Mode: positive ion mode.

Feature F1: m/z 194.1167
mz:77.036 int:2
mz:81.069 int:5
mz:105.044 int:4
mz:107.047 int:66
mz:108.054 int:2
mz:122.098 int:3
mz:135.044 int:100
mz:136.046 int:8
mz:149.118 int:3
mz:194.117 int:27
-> Ion formula C11H16NO2+; adduct and structure open. Eluted at 2.2 min.
Assigned peaks: 81.069: C6H9+ loss of C5H7NO2; 107.047: C7H7O+ loss of C4H9NO; 135.044: C8H7O2+ loss of C3H9N; 194.117: C11H16NO2+ precursor

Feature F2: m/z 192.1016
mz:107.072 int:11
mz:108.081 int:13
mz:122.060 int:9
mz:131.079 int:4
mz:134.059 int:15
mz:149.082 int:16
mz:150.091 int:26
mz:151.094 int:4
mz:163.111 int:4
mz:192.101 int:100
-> Ion formula C11H14NO2+; adduct and structure open. Eluted at 2.4 min.
Assigned peaks: 108.081: C7H10N+ loss of C4H4O2; 122.060: C7H8NO+ loss of C4H6O; 134.059: C8H8NO+ loss of C3H6O; 150.091: C9H12NO+ loss of C2H2O; 192.101: C11H14NO2+ precursor

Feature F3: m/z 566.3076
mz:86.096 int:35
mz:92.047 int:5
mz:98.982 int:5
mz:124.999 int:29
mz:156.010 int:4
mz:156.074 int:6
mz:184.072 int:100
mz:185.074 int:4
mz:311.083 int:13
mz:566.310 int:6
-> Not annotated. Eluted at 2.5 min.

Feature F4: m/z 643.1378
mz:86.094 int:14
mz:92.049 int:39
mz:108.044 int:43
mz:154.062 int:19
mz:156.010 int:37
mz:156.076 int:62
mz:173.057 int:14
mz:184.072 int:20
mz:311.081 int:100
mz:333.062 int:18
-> Ion formula C24H28N8NaO8S2+; adduct and structure open. Eluted at 2.5 min.
Assigned peaks: 86.094: C5H12N+; 92.049: C6H6N+; 108.044: C6H6NO+; 156.010: C6H6NO2S+; 156.076: C6H10N3O2+

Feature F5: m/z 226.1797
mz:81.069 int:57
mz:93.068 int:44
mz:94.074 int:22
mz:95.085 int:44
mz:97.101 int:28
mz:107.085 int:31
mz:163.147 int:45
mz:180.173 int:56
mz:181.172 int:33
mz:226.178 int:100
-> Ion formula C13H24NO2+; adduct and structure open. Eluted at 2.5 min.
Assigned peaks: 81.069: C6H9+ loss of C7H15NO2; 93.068: C7H9+ loss of C6H15NO2; 95.085: C7H11+ loss of C6H13NO2; 97.101: C7H13+ loss of C6H11NO2; 107.085: C8H11+ loss of C5H13NO2; 163.147: C12H19+ loss of CH5NO2; 180.173: C12H22N+ loss of CH2O2; 226.178: C13H24NO2+ precursor

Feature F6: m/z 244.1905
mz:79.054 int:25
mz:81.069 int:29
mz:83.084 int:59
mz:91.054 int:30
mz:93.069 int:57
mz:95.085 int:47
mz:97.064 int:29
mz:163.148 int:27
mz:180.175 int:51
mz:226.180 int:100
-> Ion C13H26NO3+, likely [M+H]+ of C13H25NO3; structure open. Eluted at 2.5 min.
Candidates for C13H25NO3 [M+H]+, with the chance of each: 13% 13-amino-13-oxotridecanoic acid, NC(=O)CCCCCCCCCCCC(=O)O (in silico); 5% 12-formamidododecanoic acid, O=CNCCCCCCCCCCCC(=O)O; 82% other
Assigned peaks: 79.054: C6H7+ loss of C7H19NO3; 81.069: C6H9+ loss of C7H17NO3; 83.084: C6H11+ loss of C7H15NO3; 91.054: C7H7+ loss of C6H19NO3; 93.069: C7H9+ loss of C6H17NO3; 95.085: C7H11+ loss of C6H15NO3; 97.064: C6H9O+ loss of C7H17NO2; 163.148: C12H19+ loss of CH7NO3; 180.175: C12H22N+ loss of CH2O2 + H2O; 226.180: C13H24NO2+ loss of H2O

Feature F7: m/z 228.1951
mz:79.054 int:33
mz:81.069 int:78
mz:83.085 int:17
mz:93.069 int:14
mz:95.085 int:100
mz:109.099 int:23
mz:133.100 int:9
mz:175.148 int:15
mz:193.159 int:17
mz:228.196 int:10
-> Ion formula C13H26NO2+; adduct and structure open. Eluted at 2.6 min.
Assigned peaks: 79.054: C6H7+ loss of C7H19NO2; 81.069: C6H9+ loss of C7H17NO2; 83.085: C6H11+ loss of C7H15NO2; 93.069: C7H9+ loss of C6H17NO2; 95.085: C7H11+ loss of C6H15NO2; 109.099: C8H13+ loss of C5H13NO2; 133.100: C10H13+ loss of C3H13NO2; 175.148: C13H19+ loss of 2 H2O + NH3; 193.159: C13H21O+ loss of H2O + NH3; 228.196: C13H26NO2+ precursor

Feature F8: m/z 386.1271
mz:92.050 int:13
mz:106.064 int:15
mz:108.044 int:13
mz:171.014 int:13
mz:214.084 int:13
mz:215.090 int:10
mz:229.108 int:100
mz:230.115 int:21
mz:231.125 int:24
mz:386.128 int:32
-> Ion C18H20N5O3S+, likely [M+H]+ of C18H19N5O3S; structure open. Eluted at 2.7 min.
Candidates for C18H19N5O3S [M+H]+, with the chance of each: 10% COc1cc(NS(=O)(=O)c2ccc(N)cc2)nc(N(C)c2ccccc2)n1 (in silico); 90% other
Assigned peaks: 92.050: C6H6N+; 106.064: C7H8N+; 108.044: C6H6NO+; 229.108: C12H13N4O+ loss of C6H7NO2S; 386.128: C18H20N5O3S+ precursor

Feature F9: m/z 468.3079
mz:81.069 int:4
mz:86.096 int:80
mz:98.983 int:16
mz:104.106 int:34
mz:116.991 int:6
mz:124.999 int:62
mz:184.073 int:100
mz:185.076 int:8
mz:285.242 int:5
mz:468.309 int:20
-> LPC 14:0, C22H46NO7P, [M+H]+; lysophosphatidylcholine by its class-specific fragments. Eluted at 2.7 min.
Assigned peaks: 81.069: C6H9+; 86.096: C5H12N+; 98.983: H4O4P+; 104.106: C5H14NO+; 124.999: C2H6O4P+; 184.073: C5H15NO4P+; 285.242: C17H33O3+ loss of C5H14NO4P; 468.309: C22H47NO7P+ precursor

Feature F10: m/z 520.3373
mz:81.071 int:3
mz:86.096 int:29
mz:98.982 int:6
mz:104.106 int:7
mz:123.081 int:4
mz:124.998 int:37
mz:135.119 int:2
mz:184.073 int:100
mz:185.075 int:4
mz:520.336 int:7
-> Lipid: LPC 18:2 (C26H50NO7P, [M+H]+). The chain is known only by its carbons and double bonds. Eluted at 2.9 min.
Assigned peaks: 86.096: C5H12N+; 104.106: C5H14NO+; 124.998: C2H6O4P+; 184.073: C5H15NO4P+; 520.336: C26H51NO7P+ precursor

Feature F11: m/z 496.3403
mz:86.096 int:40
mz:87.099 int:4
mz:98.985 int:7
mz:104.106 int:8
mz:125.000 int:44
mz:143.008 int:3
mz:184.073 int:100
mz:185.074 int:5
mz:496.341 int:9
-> Lipid: LPC 16:0 (C24H50NO7P, [M+H]+). Eluted at 2.9 min.
Assigned peaks: 86.096: C5H12N+; 98.985: H4O4P+; 104.106: C5H14NO+; 125.000: C2H6O4P+; 496.341: C24H51NO7P+ precursor

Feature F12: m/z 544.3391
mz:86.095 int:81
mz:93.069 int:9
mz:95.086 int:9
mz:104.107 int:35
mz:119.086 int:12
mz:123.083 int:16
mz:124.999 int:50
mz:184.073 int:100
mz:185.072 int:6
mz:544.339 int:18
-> Level 3: LPC 20:4 | C28H50NO7P | [M+H]+. Double-bond position and branching are not determined. Eluted at 2.9 min.
Assigned peaks: 86.095: C5H12N+; 93.069: C7H9+; 95.086: C7H11+; 104.107: C5H14NO+; 119.086: C9H11+; 124.999: C2H6O4P+; 544.339: C28H51NO7P+ precursor

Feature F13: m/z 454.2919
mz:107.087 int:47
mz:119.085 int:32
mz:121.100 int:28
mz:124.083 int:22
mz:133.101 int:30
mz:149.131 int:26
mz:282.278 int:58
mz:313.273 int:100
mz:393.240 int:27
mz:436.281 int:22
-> Fragments are those of a lysophosphatidylethanolamine. Mass fits LPE 16:0, C21H44NO7P, as [M+H]+. The spectrum gives chain length, not branching or attachment site. Eluted at 2.9 min.
Assigned peaks: 119.085: C9H11+; 121.100: C9H13+; 133.101: C10H13+; 149.131: C11H17+; 282.278: C18H36NO+ loss of C3H9O6P; 313.273: C19H37O3+ loss of C2H8NO4P; 393.240: C19H38O6P+ loss of C2H7NO; 436.281: C21H43NO6P+ loss of H2O

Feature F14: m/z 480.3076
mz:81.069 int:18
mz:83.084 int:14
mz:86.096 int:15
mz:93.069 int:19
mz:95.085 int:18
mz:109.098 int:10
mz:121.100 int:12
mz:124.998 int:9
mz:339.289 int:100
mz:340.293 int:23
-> Ion formula C23H47NO7P+; adduct and structure open. Class: Glycerophospholipids. Eluted at 3.0 min.
Assigned peaks: 81.069: C6H9+; 83.084: C6H11+; 86.096: C5H12N+; 93.069: C7H9+; 95.085: C7H11+; 121.100: C9H13+; 124.998: C2H6O4P+; 339.289: C21H39O3+ loss of C2H8NO4P

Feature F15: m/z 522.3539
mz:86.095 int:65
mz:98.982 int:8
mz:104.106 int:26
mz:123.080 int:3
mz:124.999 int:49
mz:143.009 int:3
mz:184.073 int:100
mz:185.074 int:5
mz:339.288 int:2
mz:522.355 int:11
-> Lipid: LPC 18:1 (C26H52NO7P, [M+H]+). Double-bond position and branching are not determined. Eluted at 3.0 min.
Assigned peaks: 86.095: C5H12N+; 104.106: C5H14NO+; 124.999: C2H6O4P+; 184.073: C5H15NO4P+; 522.355: C26H53NO7P+ precursor

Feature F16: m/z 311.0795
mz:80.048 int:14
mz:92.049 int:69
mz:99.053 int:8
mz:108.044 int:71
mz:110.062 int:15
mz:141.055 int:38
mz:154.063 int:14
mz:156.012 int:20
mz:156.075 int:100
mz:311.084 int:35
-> Formula C12H14N4O4S, ion [M+H]+. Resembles Sulfadimethoxine (COc1cc(NS(=O)(=O)c2ccc(N)cc2)nc(OC)n1) but not peak for peak; possibly an isomer. Belongs to Benzenoids > Benzene and substituted derivatives. Eluted at 3.0 min.
Assigned peaks: 80.048: C5H6N+; 92.049: C6H6N+; 108.044: C6H6NO+; 141.055: C7H9O3+ loss of C5H6N4OS; 156.075: C6H10N3O2+ loss of C6H5NO2S

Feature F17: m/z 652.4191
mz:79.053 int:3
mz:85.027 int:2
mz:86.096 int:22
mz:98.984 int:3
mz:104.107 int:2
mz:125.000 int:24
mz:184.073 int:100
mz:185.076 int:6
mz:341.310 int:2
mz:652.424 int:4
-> Ion formula C32H63NO10P+; adduct and structure open. Class: Glycerophospholipids. Eluted at 3.1 min.
Assigned peaks: 86.096: C5H12N+; 125.000: C2H6O4P+

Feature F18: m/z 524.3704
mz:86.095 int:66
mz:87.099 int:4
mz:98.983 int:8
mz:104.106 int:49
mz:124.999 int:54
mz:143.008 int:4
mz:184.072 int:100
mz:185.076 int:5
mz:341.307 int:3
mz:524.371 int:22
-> Level 3: LPC 18:0 | C26H54NO7P | [M+H]+. Branching and the place of the chain on the backbone are not determined. Eluted at 3.2 min.
Assigned peaks: 86.095: C5H12N+; 98.983: H4O4P+; 104.106: C5H14NO+; 124.999: C2H6O4P+; 184.072: C5H15NO4P+; 524.371: C26H55NO7P+ precursor

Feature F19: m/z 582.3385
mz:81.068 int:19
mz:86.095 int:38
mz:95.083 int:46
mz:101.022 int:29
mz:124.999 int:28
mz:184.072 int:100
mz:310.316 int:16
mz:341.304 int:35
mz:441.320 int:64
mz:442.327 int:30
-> Ion formula C27H53NO10P+; adduct and structure open. Class: Glycerophospholipids. Eluted at 3.3 min.
Assigned peaks: 81.068: C6H9+; 86.095: C5H12N+; 101.022: C4H5O3+; 124.999: C2H6O4P+; 184.072: C5H15NO4P+; 341.304: C21H41O3+; 441.320: C25H45O6+ loss of C2H8NO4P; 442.327: C21H49NO6P+ loss of C6H4O4

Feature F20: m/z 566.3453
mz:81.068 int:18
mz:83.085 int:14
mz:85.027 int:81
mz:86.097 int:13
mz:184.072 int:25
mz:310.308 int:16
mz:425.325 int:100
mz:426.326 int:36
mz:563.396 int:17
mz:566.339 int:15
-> Ion formula C27H53NO9P+; adduct and structure open. Class: Glycerophospholipids. Eluted at 3.3 min.
Assigned peaks: 81.068: C6H9+; 83.085: C6H11+; 85.027: C4H5O2+; 86.097: C5H12N+; 184.072: C5H15NO4P+; 310.308: C20H40NO+; 425.325: C25H45O5+ loss of C2H8NO4P; 566.339: C27H53NO9P+ precursor

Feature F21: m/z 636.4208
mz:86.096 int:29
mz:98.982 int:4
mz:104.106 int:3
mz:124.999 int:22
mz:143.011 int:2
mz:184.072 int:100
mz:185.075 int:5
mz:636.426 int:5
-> Ion formula C32H63NO9P+; adduct and structure open. Class: Glycerophospholipids. Eluted at 3.3 min.
Assigned peaks: 86.096: C5H12N+; 124.999: C2H6O4P+; 184.072: C5H15NO4P+; 636.426: C32H63NO9P+ precursor

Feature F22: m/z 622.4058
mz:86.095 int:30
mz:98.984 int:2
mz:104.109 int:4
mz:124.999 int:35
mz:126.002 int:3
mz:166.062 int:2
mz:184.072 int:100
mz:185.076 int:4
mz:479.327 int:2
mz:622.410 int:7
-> Ion C31H61NO9P+, likely [M]+ of C31H61NO9P; structure open. Class: Glycerophospholipids. Eluted at 3.4 min.
Assigned peaks: 86.095: C5H12N+; 124.999: C2H6O4P+; 184.072: C5H15NO4P+; 622.410: C31H61NO9P+ precursor

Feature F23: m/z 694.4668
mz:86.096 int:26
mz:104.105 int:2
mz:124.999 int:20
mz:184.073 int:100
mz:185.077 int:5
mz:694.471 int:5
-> [M]+ of PC 27:1;O2, C35H69NO10P. Eluted at 3.5 min.
Assigned peaks: 86.096: C5H12N+; 124.999: C2H6O4P+

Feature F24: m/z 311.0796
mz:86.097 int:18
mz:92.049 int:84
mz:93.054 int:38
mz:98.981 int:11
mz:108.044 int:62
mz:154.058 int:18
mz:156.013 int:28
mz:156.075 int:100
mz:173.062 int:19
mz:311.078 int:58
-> C12H14N4O4S, [M+H]+: Sulfadimethoxine or an isomer (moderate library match). COc1cc(NS(=O)(=O)c2ccc(N)cc2)nc(OC)n1. Compound class: Benzenoids / Benzene and substituted derivatives. Eluted at 3.6 min.
Assigned peaks: 92.049: C6H6N+; 108.044: C6H6NO+; 156.075: C6H10N3O2+ loss of C6H5NO2S; 173.062: C8H13O2S+ loss of C4H2N4O2; 311.078: C12H15N4O4S+ precursor

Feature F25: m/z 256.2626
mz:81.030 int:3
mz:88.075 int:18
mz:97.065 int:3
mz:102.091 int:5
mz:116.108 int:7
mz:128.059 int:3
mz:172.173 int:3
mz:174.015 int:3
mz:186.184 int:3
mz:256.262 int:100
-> Ion C16H34NO+, likely [M+H]+ of C16H33NO; structure open. Class: Fatty Acyls. Eluted at 3.7 min.
Assigned peaks: 88.075: C4H10NO+ loss of C12H24; 97.065: C6H9O+ loss of C10H25N; 102.091: C5H12NO+ loss of C11H22; 116.108: C6H14NO+ loss of C10H20; 186.184: C11H24NO+ loss of C5H10; 256.262: C16H34NO+ precursor

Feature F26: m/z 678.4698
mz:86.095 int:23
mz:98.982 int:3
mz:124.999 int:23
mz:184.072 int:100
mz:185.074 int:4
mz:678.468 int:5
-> Ion formula C35H69NO9P+; adduct and structure open. Class: Glycerophospholipids. Eluted at 3.9 min.
Assigned peaks: 86.095: C5H12N+; 124.999: C2H6O4P+; 184.072: C5H15NO4P+; 678.468: C35H69NO9P+ precursor

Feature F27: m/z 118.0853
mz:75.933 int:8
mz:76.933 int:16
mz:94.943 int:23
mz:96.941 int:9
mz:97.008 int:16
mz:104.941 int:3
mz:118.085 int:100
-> Unknown. Eluted at 4.0 min.

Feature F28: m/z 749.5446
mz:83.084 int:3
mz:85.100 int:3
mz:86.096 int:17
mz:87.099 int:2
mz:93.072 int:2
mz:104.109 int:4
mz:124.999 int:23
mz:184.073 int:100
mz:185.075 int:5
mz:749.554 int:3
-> Unknown. Eluted at 4.1 min.

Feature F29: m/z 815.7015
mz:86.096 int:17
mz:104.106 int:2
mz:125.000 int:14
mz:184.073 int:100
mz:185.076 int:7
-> Lipid: SM 42:1;O2 (C47H95N2O6P, [M+H]+). Only the total of carbons and double bonds is known. Eluted at 4.3 min.
Assigned peaks: 86.096: C5H12N+; 125.000: C2H6O4P+

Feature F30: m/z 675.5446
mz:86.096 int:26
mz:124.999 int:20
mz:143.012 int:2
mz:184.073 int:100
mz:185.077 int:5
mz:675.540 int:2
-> [M+H]+ of SM 32:1;O2, C37H75N2O6P (rule-based lipid annotation). Only the total of carbons and double bonds is known. Eluted at 4.5 min.
Assigned peaks: 86.096: C5H12N+; 675.540: C37H76N2O6P+ precursor

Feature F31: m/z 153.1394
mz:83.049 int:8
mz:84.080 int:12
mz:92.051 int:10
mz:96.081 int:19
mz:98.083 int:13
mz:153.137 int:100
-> Ion formula C9H17N2+; adduct and structure open. Eluted at 5.2 min.
Assigned peaks: 84.080: C5H10N+ loss of C4H7N; 96.081: C6H10N+ loss of C3H7N; 153.137: C9H17N2+ precursor

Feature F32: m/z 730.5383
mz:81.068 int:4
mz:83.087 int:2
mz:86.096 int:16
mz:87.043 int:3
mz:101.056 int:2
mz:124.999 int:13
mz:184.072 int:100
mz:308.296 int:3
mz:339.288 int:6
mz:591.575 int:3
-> Level 3: PC 32:2 | C40H76NO8P | [M+H]+. Eluted at 5.3 min.
Assigned peaks: 86.096: C5H12N+; 124.999: C2H6O4P+; 184.072: C5H15NO4P+; 339.288: C21H39O3+

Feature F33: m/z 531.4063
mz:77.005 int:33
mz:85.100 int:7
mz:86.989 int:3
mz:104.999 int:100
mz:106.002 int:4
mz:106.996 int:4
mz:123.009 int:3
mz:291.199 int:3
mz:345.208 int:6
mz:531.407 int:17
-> Ion C30H59O5S+, likely [M+H]+ of C30H58O5S; structure open. Class: Carboxylic acids and derivatives. Eluted at 5.7 min.
Candidates for C30H58O5S [M+H]+, with the chance of each: 44% Didodecyl 3,3'-sulphinylbispropionate, CCCCCCCCCCCCOC(=O)CC[S+]([O-])CCC(=O)OCCCCCCCCCCCC; 4% CCCCCCCCCCCCOC(=O)CCSCCC(=O)OCCCCCCC(O)CCCCC; 3% CCCCCCCCCCCCOC(=O)CCSCC(O)C(=O)OCCCCCCCCCCCC; 3% CCCCCCCCCCCCOC(=O)CCSCCC(=O)OCCCCCCCCCCCCO (in silico); 46% other
Assigned peaks: 77.005: C2H5OS+; 85.100: C6H13+; 104.999: C3H5O2S+; 345.208: C18H33O4S+ loss of C12H26O; 531.407: C30H59O5S+ precursor

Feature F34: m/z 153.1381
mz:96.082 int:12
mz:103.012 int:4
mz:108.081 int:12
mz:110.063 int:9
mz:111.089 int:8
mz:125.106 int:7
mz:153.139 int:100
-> Ion formula C9H17N2+; adduct and structure open. Eluted at 5.8 min.
Assigned peaks: 96.082: C6H10N+ loss of C3H7N; 108.081: C7H10N+ loss of C2H7N; 125.106: C7H13N2+ loss of C2H4; 153.139: C9H17N2+ precursor

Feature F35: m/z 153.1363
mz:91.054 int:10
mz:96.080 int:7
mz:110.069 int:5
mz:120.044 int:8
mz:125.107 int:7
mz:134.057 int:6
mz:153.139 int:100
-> Not annotated. Eluted at 5.9 min.

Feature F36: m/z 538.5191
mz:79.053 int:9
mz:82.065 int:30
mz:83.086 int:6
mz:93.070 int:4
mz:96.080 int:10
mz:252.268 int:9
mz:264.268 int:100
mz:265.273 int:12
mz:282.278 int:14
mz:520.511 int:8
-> Fragments are those of a ceramide. Mass fits Cer 18:1;O2/16:0, C34H67NO3, as [M+H]+. Eluted at 6.0 min.
Assigned peaks: 79.053: C6H7+; 82.065: C5H8N+; 83.086: C6H11+; 93.070: C7H9+; 96.080: C6H10N+; 252.268: C17H34N+; 264.268: C18H34N+; 282.278: C18H36NO+; 520.511: C34H66NO2+ loss of H2O

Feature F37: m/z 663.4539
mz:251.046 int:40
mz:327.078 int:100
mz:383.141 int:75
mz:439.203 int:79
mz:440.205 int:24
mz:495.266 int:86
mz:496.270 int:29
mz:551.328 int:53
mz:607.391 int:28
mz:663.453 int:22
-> C42H63O4P, [M+H]+: Tris(2,4-di-tert-butylphenyl)phosphate or an isomer (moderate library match). CC(C)(C)c1ccc(OP(=O)(Oc2ccc(C(C)(C)C)cc2C(C)(C)C)Oc2ccc(C(C)(C)C)cc2C(C)(C)C)c(C(C)(C)C)c1. Eluted at 7.2 min.
Assigned peaks: 383.141: C22H24O4P+; 439.203: C26H32O4P+; 495.266: C30H40O4P+ loss of C12H24; 551.328: C34H48O4P+ loss of C8H16; 607.391: C38H56O4P+ loss of C4H8; 663.453: C42H64O4P+ precursor

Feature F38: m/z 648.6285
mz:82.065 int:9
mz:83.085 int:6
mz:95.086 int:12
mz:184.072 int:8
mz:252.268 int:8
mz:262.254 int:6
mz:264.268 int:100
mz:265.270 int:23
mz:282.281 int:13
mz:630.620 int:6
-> Head-group and chain ions give ceramide: Cer 18:1;O2/24:1, C42H81NO3, [M+H]+. Double-bond positions are not determined. Eluted at 7.4 min.
Assigned peaks: 82.065: C5H8N+; 83.085: C6H11+; 95.086: C7H11+; 252.268: C17H34N+; 262.254: C18H32N+; 264.268: C18H34N+; 630.620: C42H80NO2+ loss of H2O

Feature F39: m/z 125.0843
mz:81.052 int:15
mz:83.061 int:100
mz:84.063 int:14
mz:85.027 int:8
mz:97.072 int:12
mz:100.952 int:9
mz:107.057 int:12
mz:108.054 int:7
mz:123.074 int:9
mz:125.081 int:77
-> Not annotated. Eluted at 7.4 min.

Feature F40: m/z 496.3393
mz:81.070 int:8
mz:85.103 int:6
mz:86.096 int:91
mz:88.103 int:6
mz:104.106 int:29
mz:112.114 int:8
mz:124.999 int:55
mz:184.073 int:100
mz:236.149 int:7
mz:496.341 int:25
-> Level 3: LPC 16:0 | C24H50NO7P | [M+H]+. Branching and the place of the chain on the backbone are not determined. Eluted at 8.8 min.
Assigned peaks: 81.070: C6H9+; 86.096: C5H12N+; 104.106: C5H14NO+; 124.999: C2H6O4P+; 184.073: C5H15NO4P+; 496.341: C24H51NO7P+ precursor

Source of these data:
Source: Mus musculus
MS platform: maXis
Study: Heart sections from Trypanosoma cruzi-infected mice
